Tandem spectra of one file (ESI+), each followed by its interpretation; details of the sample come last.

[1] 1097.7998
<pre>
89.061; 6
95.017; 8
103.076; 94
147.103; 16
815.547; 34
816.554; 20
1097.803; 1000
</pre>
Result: Not annotated. RT 10.8 min.

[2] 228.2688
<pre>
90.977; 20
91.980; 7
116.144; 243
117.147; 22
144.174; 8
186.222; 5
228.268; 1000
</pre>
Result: Composition C15H34N+; not identified further. RT 10.8 min.
Peak assignments: 228.268: precursor | 116.144: C7H18N+ (loss of C8H16)

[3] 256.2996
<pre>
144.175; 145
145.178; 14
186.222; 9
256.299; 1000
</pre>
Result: Composition C17H38N+; not identified further. RT 10.8 min.
Peak assignments: 256.299: precursor | 186.222: C12H28N+ (loss of C5H10) | 144.175: C9H22N+ (loss of C8H16)

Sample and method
Organism or sample type: Homo sapiens
Instrument: Q Exactive
Preparation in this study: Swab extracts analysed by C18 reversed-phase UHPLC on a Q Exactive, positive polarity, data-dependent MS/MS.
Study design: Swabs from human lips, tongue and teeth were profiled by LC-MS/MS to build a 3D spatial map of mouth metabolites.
Method: C18 RP-UHPLC, Q Exactive, positive mode
Material: mouth swab
Data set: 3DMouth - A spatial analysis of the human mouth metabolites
